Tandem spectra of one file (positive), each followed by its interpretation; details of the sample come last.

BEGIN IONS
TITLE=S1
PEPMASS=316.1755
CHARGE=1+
60.0809 11 C3H10N+
70.0651 9 C4H8N+
81.0698 16 C6H9+
85.0283 100 C4H5O2+
109.0650 12 C7H9O+
127.0751 7 C7H11O2+
137.0596 17 C8H9O2+
211.0963 10 C11H15O4+
257.1016 6 C12H17O6+
316.1751 66 precursor
END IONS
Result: Lipid: CAR 8:2;O2 (C15H25NO6, [M+H]+). Retention 3.5 min.

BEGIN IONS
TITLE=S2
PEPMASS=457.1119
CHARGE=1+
70.0651 100 C4H8N+
72.0807 24 C4H10N+
81.0334 21 C5H5O+
98.9841 20 H4O4P+
172.0867 26 C10H10N3+
216.0763 25 C11H10N3O2+
243.0876 46 C12H11N4O2+
359.1334 35 C17H19N4O5+
439.1003 82 C17H20N4O8P+
457.1116 33 precursor
END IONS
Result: Formula C17H21N4O9P, ion [M+H]+. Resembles flavin mononucleotide (Cc1cc2nc3c(=O)[nH]c(=O)nc-3n(CC(O)C(O)C(O)COP(=O)(O)O)c2cc1C) but not peak for peak; possibly an isomer. (Nucleosides, nucleotides, and analogues > Flavin nucleotides). Retention 3.5 min.

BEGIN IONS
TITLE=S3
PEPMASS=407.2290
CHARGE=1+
70.0651 12 C4H8N+
84.0806 40 C5H10N+
120.0807 100 C8H10N+
129.1021 18 C6H13N2O+
130.0862 22 C6H12NO2+
147.1126 19 C6H15N2O2+
294.1812 8 C15H24N3O3+
407.2282 49 precursor
END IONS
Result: Likely formula C20H30N4O5 ([M+H]+, ion C20H31N4O5+). Class: Polypeptides. Retention 3.4 min.
Ranked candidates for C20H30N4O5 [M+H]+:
- CC(=O)NC(C)C(=O)NC(Cc1ccccc1)C(=O)NC(CCCCN)C(=O)O (in silico): 0.22
- none of these: 0.78

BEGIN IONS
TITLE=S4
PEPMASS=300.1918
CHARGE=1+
70.0651 100 C4H8N+
72.0807 14 C4H10N+
169.1334 35 C9H17N2O+
197.1283 30 C10H17N2O2+
203.1388 6 C9H19N2O3+
300.1917 10 precursor
END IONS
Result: Likely formula C14H25N3O4 ([M+H]+, ion C14H26N3O4+). Class: Carboxylic acids and derivatives. Retention 3.3 min.

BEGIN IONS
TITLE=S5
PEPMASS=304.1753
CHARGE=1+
60.0809 13 C3H10N+
69.0698 18 C5H9+
85.0283 79 C4H5O2+
97.0648 15 C6H9O+
115.0751 9 C6H11O2+
125.0595 43 C7H9O2+
143.0700 19 C7H11O3+
227.0904 11 C11H15O5+
245.1012 11 C11H17O6+
304.1749 100 precursor
END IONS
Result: acylcarnitine; CAR 7:1;O2; C14H25NO6; [M+H]+. Retention 3.1 min.

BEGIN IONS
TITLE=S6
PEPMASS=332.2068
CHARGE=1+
69.0698 41 C5H9+
70.0652 19 C4H8N+
72.0807 20 C4H10N+
85.0283 77 C4H5O2+
97.0647 26 C6H9O+
121.1010 14 C9H13+
139.1114 22 C9H15O+
203.1275 28 C10H19O4+
259.1898 33 C14H27O4+
332.2062 100 precursor
END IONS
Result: Lipid: CAR 9:1;O2 (C16H29NO6, [M+H]+). Retention 3.6 min.

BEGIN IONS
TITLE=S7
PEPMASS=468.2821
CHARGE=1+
70.0651 100 C4H8N+
72.0807 18 C4H10N+
98.0599 11 C5H8NO+
126.0547 7 C6H8NO2+
169.1334 24 C9H17N2O+
197.1283 24 C10H17N2O2+
272.1600 14 C12H22N3O4+
369.2122 22 C17H29N4O5+
468.2808 12 precursor
END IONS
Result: Likely formula C22H37N5O6 ([M+H]+, ion C22H38N5O6+). Class: Polypeptides. Retention 3.5 min.
Ranked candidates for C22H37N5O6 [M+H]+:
- CC(C)C(N)C(=O)N1CCCC1C(=O)N1CCCC1C(=O)NC(C(=O)NCC(=O)O)C(C)C (in silico): 0.20
- none of these: 0.80

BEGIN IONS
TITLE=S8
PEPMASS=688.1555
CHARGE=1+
72.0442 23 C3H6NO+
85.0644 7 C5H9O+
88.0215 23 C3H6NS+
99.0552 8 C4H7N2O+
132.0476 23 C5H10NOS+ (piece *CCC(=O)NCCS)
136.0614 54 C5H6N5+ protonated adenine
142.0858 17
159.0588 11 C6H11N2OS+
261.1261 100
348.0694 28
END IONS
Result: [M+H]+ of C21H35N7O13P2S: 3'-Dephosphocoenzyme A, CC(C)(COP(=O)(O)OP(=O)(O)OCC1OC(n2cnc3c(N)ncnc32)C(O)C1O)C(O)C(=O)NCCC(=O)NCCS. Class: Purine nucleotides. Retention 3.1 min.
Ranked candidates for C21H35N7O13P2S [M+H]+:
- 3'-Dephosphocoenzyme A, CC(C)(COP(=O)(O)OP(=O)(O)OCC1OC(n2cnc3c(N)ncnc32)C(O)C1O)C(O)C(=O)NCCC(=O)NCCS: 0.94
- none of these: 0.06

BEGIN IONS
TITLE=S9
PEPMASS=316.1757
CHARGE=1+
60.0810 9 C3H10N+
81.0698 19 C6H9+
85.0283 100 C4H5O2+
109.0647 19 C7H9O+
120.0807 8 C8H10N+
127.0753 7 C7H11O2+
137.0598 23 C8H9O2+
155.0702 9 C8H11O3+
257.1016 7 C12H17O6+
316.1750 67 precursor
END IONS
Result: Lipid: CAR 8:2;O2 (C15H25NO6, [M+H]+). The places of the oxygens and of any double bond are not determined. Retention 3.3 min.

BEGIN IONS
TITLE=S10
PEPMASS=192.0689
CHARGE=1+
56.0497 65 C3H6N+
61.0107 41 C2H5S+
98.0599 72 C5H8NO+
102.0549 10 C4H8NO2+
104.0527 100 C4H10NS+
133.0316 33 C5H9O2S+
144.0653 75 C6H10NO3+
146.0616 23
150.0582 45 C5H12NO2S+
174.0549 10
END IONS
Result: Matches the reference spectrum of N-acetyl-dl-methionine. Formula C7H13NO3S, ion [M+H]+, structure CSCCC(N=C(C)O)C(=O)O. The spectrum does not separate it from CCCC(=O)NC(CS)C(=O)O. Compound class: Organic acids and derivatives > Carboxylic acids and derivatives. Retention 3.1 min.

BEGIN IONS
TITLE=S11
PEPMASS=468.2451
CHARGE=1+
70.0651 100 C4H8N+
91.0682 5
116.0706 12 C5H10NO2+
127.0866 17 C6H11N2O+
155.0813 20 C7H11N2O2+
171.1126 12 C8H15N2O2+
199.1085 6
335.1702 14 C16H23N4O4+
353.1796 11
468.2418 23 precursor
END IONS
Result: Likely formula C21H33N5O7 ([M+H]+, ion C21H34N5O7+). Class: Polypeptides. Retention 3.1 min.
Ranked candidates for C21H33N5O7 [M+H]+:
- CC(O)C(NC(=O)C1CCCN1C(=O)CNC(=O)C1CCCN1)C(=O)N1CCCC1C(=O)O (in silico): 0.19
- none of these: 0.81

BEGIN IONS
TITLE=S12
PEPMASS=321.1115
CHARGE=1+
56.0496 52 C3H6N+
61.0107 46 C2H5S+
84.0443 52 C4H6NO+
98.0599 19 C5H8NO+
102.0548 27 C4H8NO2+
104.0527 69 C4H10NS+
130.0496 34 C5H8NO3+
146.0632 44 C6H12NOS+
148.0602 100 C5H10NO4+
174.0583 15 C7H12NO2S+
END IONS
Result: Likely formula C12H20N2O6S ([M+H]+, ion C12H21N2O6S+). Class: Carboxylic acids and derivatives. Retention 3.1 min.
Ranked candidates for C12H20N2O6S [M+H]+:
- CSCCC(NC(C)=O)C(=O)NC(CCC(=O)O)C(=O)O (in silico): 0.23
- none of these: 0.77

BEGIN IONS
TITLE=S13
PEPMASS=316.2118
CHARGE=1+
67.0542 10 C5H7+
70.0650 7 C4H8N+
81.0696 7 C6H9+
85.0282 100 C4H5O2+
109.1010 36 C8H13+
137.0958 15 C9H13O+
139.1117 6 C9H15O+
203.1276 10 C10H19O4+
239.1275 18 C13H19O4+
316.2112 60 precursor
END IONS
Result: acylcarnitine; CAR 9:1;O; C16H29NO5; [M+H]+. The places of the oxygens and of any double bond are not determined. Retention 3.8 min.

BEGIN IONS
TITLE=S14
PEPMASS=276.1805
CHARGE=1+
60.0809 14 C3H10N+
69.0699 8 C5H9+
84.0443 5 C4H6NO+
85.0283 100 C4H5O2+
86.0962 4 C5H12N+
103.0393 4 C4H7O3+
115.0759 5 C6H11O2+
145.0493 6 C6H9O4+
276.1798 61 precursor
END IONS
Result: Lipid: CAR 6:0;O (C13H25NO5, [M+H]+). Retention 3.2 min.

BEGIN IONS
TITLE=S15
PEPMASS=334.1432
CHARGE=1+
56.0497 24 C3H6N+
61.0108 16 C2H5S+
70.0651 19 C4H8N+
84.0443 86 C4H6NO+
98.0600 8 C5H8NO+
101.0708 9 C4H9N2O+
104.0526 29 C4H10NS+
144.0654 100 C6H10NO3+
146.0635 13 C6H12NOS+
161.0919 88 C6H13N2O3+
END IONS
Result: Likely formula C13H23N3O5S ([M+H]+, ion C13H24N3O5S+). Class: Carboxylic acids and derivatives. Retention 3.7 min.
Ranked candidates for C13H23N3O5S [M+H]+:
- COC(=O)C(CCC(N)=O)NC(=O)C(CCSC)NC(C)=O (in silico): 0.22
- none of these: 0.78

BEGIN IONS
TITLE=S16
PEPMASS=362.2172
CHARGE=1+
60.0809 19 C3H10N+
67.0542 10 C5H7+
85.0283 82 C4H5O2+
95.0854 55 C7H11+
109.1012 21 C8H13+
137.0960 23 C9H13O+
139.0757 14 C8H11O2+
165.0910 28 C10H13O2+
239.1275 12
362.2163 100 precursor
END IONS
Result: Lipid CAR 10:1;O3 (C17H31NO7, [M+H]+); chains and positions are not fixed. Retention 3.6 min.

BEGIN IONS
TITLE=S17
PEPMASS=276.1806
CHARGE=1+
60.0808 11 C3H10N+
69.0699 9 C5H9+
85.0283 100 C4H5O2+
103.0389 4 C4H7O3+
145.0491 6 C6H9O4+
276.1801 58 precursor
END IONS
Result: CAR 6:0;O, C13H25NO5, [M+H]+; acylcarnitine by its class-specific fragments. Retention 3.3 min.

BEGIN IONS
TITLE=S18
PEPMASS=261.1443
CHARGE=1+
69.0701 8
84.0443 51 C4H6NO+
86.0963 100 C5H12N+
130.0502 10 C5H8NO3+
132.1018 40 C6H14NO2+
198.1128 11 C10H16NO3+
244.1183 9 C11H18NO5+
261.1451 19 precursor
END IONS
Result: Level 2: gamma-Glutamylleucine | C11H20N2O5 | [M+H]+ | CC(C)CC(N=C(O)CCC(N)C(=O)O)C(=O)O A positional isomer or stereoisomer could give the same spectrum. Compound class: Organic acids and derivatives > Carboxylic acids and derivatives. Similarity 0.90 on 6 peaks. Retention 3.1 min.

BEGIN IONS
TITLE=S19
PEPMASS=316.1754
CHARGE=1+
60.0809 10 C3H10N+
81.0698 24 C6H9+
85.0283 100 C4H5O2+
109.0648 20 C7H9O+
121.1013 9 C9H13+
137.0593 19 C8H9O2+
139.1117 9 C9H15O+
155.0701 12 C8H11O3+
203.1280 17 C10H19O4+
316.1751 52 precursor
END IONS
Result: CAR 8:2;O2, C15H25NO6, [M+H]+; acylcarnitine by its class-specific fragments. Retention 3.2 min.

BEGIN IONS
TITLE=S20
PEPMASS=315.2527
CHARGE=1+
55.0545 14 C4H7+
69.0699 24 C5H9+
70.0652 15
81.0697 25 C6H9+
93.0698 30 C7H9+
97.1013 15 C7H13+
121.1011 43 C9H13+
139.1116 61 C9H15O+
203.1275 100 C10H19O4+
259.1898 44 C14H27O4+ (piece *OC(=O)CCCCCCCCC(=O)OCCCC)
END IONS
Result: [M+H]+, C18H34O4, CCCCOC(=O)CCCCCCCCC(=O)OCCCC, Dibutyl sebacate [level 2]. Class: Fatty Acyls. Retention 3.1 min.

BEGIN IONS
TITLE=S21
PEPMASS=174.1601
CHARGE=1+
58.0652 7 C3H8N+
86.0962 12 C5H12N+
103.1229 9 C5H15N2+
129.1021 100 C6H13N2O+
174.1600 11 precursor
END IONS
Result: Ion formula C8H20N3O+; adduct and structure open. Retention 3.0 min.
Ranked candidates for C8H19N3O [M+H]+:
- 1-[3-(dimethylamino)propyl]-3-ethylurea, CCNC(=O)NCCCN(C)C: 0.20
- none of these: 0.80

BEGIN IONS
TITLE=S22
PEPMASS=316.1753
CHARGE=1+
60.0809 15 C3H10N+
81.0698 16 C6H9+
85.0283 100 C4H5O2+
109.0647 18 C7H9O+
127.0753 5 C7H11O2+
137.0595 22 C8H9O2+
211.0962 11 C11H15O4+
257.1013 9 C12H17O6+
316.1748 66 precursor
END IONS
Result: Lipid: CAR 8:2;O2 (C15H25NO6, [M+H]+). Retention 3.4 min.

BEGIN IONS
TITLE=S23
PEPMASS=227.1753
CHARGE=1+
69.0699 18 C5H9+
79.0541 8 C6H7+
96.0807 35 C6H10N+
100.1120 9 C6H14N+
113.1071 6 C6H13N2+
114.0913 34 C6H12NO+
117.0112 5
209.1646 20 C12H21N2O+
227.1751 100 precursor
END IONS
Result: Ion formula C12H23N2O2+; adduct and structure open. Retention 3.0 min.

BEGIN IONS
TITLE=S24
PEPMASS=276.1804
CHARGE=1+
60.0809 13 C3H10N+
69.0698 5 C5H9+
85.0283 100 C4H5O2+
145.0496 5 C6H9O4+
217.1077 6 C10H17O5+
276.1803 53 precursor
END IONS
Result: Level 3: CAR 6:0;O | C13H25NO5 | [M+H]+. Only the carbons, unsaturation and extra oxygens of the chain are known. Retention 3.0 min.

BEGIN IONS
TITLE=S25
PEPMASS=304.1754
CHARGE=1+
60.0809 18 C3H10N+
69.0698 22 C5H9+
85.0283 100 C4H5O2+
97.0647 16 C6H9O+
115.0753 11 C6H11O2+
125.0596 45 C7H9O2+
143.0701 21 C7H11O3+
227.0912 11 C11H15O5+
245.1016 11 C11H17O6+
304.1750 90 precursor
END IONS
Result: [M+H]+ of CAR 7:1;O2, C14H25NO6 (rule-based lipid annotation). The places of the oxygens and of any double bond are not determined. Retention 3.0 min.

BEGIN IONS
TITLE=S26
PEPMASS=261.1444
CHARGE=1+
69.0699 7
84.0443 52 C4H6NO+
86.0963 100 C5H12N+
130.0498 13 C5H8NO3+
132.1019 47 C6H14NO2+
198.1121 12 C10H16NO3+
244.1179 9 C11H18NO5+
261.1445 17 precursor
END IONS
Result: C11H20N2O5, seen as [M+H]+. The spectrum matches gamma-Glutamylleucine, O=C(O)C(N)CCC(O)=NC(CC(C)C)C(=O)O (MSI level 2). Stereochemistry is not determined. (Organic acids and derivatives > Carboxylic acids and derivatives). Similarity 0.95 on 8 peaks. Retention 3.2 min.

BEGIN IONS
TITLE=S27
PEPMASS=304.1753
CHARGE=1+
60.0809 17 C3H10N+
69.0698 22 C5H9+
85.0283 100 C4H5O2+
97.0647 17 C6H9O+
115.0753 12 C6H11O2+
125.0596 47 C7H9O2+
143.0701 21 C7H11O3+
227.0907 10 C11H15O5+
245.1016 11 C11H17O6+
304.1749 94 precursor
END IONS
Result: Fragments are those of a acylcarnitine. Mass fits CAR 7:1;O2, C14H25NO6, as [M+H]+. Only the carbons, unsaturation and extra oxygens of the chain are known. Retention 3.1 min.

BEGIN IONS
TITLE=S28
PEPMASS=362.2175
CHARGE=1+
60.0809 12 C3H10N+
85.0283 58 C4H5O2+
86.0962 10 C5H12N+
95.0855 36 C7H11+
109.1011 8 C8H13+
137.0954 13 C9H13O+
139.0756 9 C8H11O2+
165.0911 17 C10H13O2+
239.1276 12
362.2170 100 precursor
END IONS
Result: Lipid CAR 10:1;O3 (C17H31NO7, [M+H]+); chains and positions are not fixed. Retention 3.4 min.

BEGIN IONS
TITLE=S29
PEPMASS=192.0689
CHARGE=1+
56.0497 60 C3H6N+
61.0108 39 C2H5S+
74.0598 5 C3H8NO+
98.0599 83 C5H8NO+
102.0549 10 C4H8NO2+
104.0527 100 C4H10NS+
133.0316 38 C5H9O2S+
144.0654 85 C6H10NO3+
146.0631 23 C6H12NOS+
150.0582 52 C5H12NO2S+
END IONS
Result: Neutral formula C7H13NO3S ([M+H]+); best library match N-acetyl-dl-methionine, SMILES CSCCC(N=C(C)O)C(=O)O. The spectrum does not separate it from CCCC(=O)NC(CS)C(=O)O. (Carboxylic acids and derivatives). Retention 3.2 min.

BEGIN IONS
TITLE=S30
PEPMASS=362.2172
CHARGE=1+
60.0809 17 C3H10N+
67.0543 8 C5H7+
85.0283 89 C4H5O2+
95.0854 55 C7H11+
109.1010 14 C8H13+
137.0961 26 C9H13O+
139.0752 9 C8H11O2+
165.0909 24 C10H13O2+
239.1271 15
362.2171 100 precursor
END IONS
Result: Lipid CAR 10:1;O3 (C17H31NO7, [M+H]+); chains and positions are not fixed. Retention 3.4 min.

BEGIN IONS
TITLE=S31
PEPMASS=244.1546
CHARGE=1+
83.0491 8 C5H7O+
85.0283 100 C4H5O2+
101.0597 4 C5H9O2+
185.0809 18 C9H13O4+
244.1539 30 precursor
END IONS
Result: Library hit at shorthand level: CAR 5:1 | C12H22NO4 | [M]+. The chain is known only by its carbons and double bonds. Compound class: acylcarnitine. Retention 3.3 min.

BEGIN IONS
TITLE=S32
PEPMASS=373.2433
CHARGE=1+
70.0651 14 C4H8N+
72.0808 10 C4H10N+
84.0807 46 C5H10N+
86.0963 100 C5H12N+
91.0693 7
129.1022 24 C6H13N2O+
130.0861 25 C6H12NO2+
147.1126 26 C6H15N2O2+
275.1436 6
373.2434 69 precursor
END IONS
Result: Likely formula C17H32N4O5 ([M+H]+, ion C17H33N4O5+). Class: Polypeptides. Retention 3.1 min.

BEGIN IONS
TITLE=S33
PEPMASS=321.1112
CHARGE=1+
56.0496 48 C3H6N+
61.0107 40 C2H5S+
84.0443 58 C4H6NO+
98.0598 21 C5H8NO+
102.0547 26 C4H8NO2+
104.0527 76 C4H10NS+
130.0496 40 C5H8NO3+
146.0634 47 C6H12NOS+
148.0602 100 C5H10NO4+
174.0584 21 C7H12NO2S+
END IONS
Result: Likely formula C12H20N2O6S ([M+H]+, ion C12H21N2O6S+). Class: Carboxylic acids and derivatives. Retention 3.0 min.
Ranked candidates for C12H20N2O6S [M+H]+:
- CSCCC(NC(C)=O)C(=O)NC(CCC(=O)O)C(=O)O (in silico): 0.23
- none of these: 0.77

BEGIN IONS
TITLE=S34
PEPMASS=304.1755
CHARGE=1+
60.0809 12 C3H10N+
69.0698 28 C5H9+
85.0283 100 C4H5O2+
97.0647 10 C6H9O+
115.0752 20 C6H11O2+
125.0595 7 C7H9O2+
143.0701 9 C7H11O3+
199.0963 14 C10H15O4+
245.1015 7 C11H17O6+
304.1749 65 precursor
END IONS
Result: acylcarnitine; CAR 7:1;O2; C14H25NO6; [M+H]+. Only the carbons, unsaturation and extra oxygens of the chain are known. Retention 3.2 min.

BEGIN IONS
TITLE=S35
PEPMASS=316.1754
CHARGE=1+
60.0811 9 C3H10N+
70.0652 14 C4H8N+
81.0697 22 C6H9+
85.0283 100 C4H5O2+
109.0647 24 C7H9O+
121.1014 8 C9H13+
137.0595 19 C8H9O2+
155.0707 11 C8H11O3+
203.1276 14 C10H19O4+
316.1753 51 precursor
END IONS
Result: Lipid: CAR 8:2;O2 (C15H25NO6, [M+H]+). Only the carbons, unsaturation and extra oxygens of the chain are known. Retention 3.3 min.

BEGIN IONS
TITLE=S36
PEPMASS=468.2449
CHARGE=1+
70.0651 100 C4H8N+
116.0705 14 C5H10NO2+
127.0867 15 C6H11N2O+
155.0815 21 C7H11N2O2+
171.1120 11 C8H15N2O2+
199.1084 10 C9H15N2O3+
246.9482 6
335.1716 16 C16H23N4O4+
353.1808 16 C16H25N4O5+
468.2455 39 precursor
END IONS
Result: Likely formula C21H33N5O7 ([M+H]+, ion C21H34N5O7+). Class: Polypeptides. Retention 3.0 min.
Ranked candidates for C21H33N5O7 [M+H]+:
- CC(O)C(NC(=O)C1CCCN1C(=O)CNC(=O)C1CCCN1)C(=O)N1CCCC1C(=O)O (in silico): 0.19
- none of these: 0.81

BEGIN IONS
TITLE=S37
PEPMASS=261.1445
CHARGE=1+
84.0443 66 C4H6NO+
86.0963 100 C5H12N+
130.0498 13 C5H8NO3+
132.1019 63 C6H14NO2+
142.0500 5 C6H8NO3+
198.1124 12 C10H16NO3+
244.1176 12 C11H18NO5+
261.1441 24 precursor
END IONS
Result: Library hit: gamma-Glutamylleucine; C11H20N2O5; [M+H]+; C(N)(CCC(O)=NC(CC(C)C)C(=O)O)C(=O)O. Regioisomers cannot be ruled out by MS2. Class: Carboxylic acids and derivatives. Retention 3.3 min.

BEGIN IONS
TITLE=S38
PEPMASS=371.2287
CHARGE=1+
70.0651 100 C4H8N+
72.0808 23 C4H10N+
141.1020 18 C7H13N2O+
144.0652 12 C6H10NO3+
161.0920 23 C6H13N2O3+
169.0970 26 C8H13N2O2+
203.1388 9 C9H19N2O3+
258.1446 28 C11H20N3O4+
268.1651 12 C13H22N3O3+
371.2262 22 precursor
END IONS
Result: Likely formula C17H30N4O5 ([M+H]+, ion C17H31N4O5+). Class: Polypeptides. Retention 3.6 min.
Ranked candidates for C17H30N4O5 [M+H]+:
- COC(=O)C(C)NC(=O)C(NC(=O)C1CCCN1C(=O)C(C)N)C(C)C (in silico): 0.13
- none of these: 0.87

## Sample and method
Organism: Mus musculus
Mass spectrometer: Q Exactive
Extract: 70% methanol
Genotype: Baat knockout
Material: liver
Data set: BAAT knockout mouse metabolome
Accession: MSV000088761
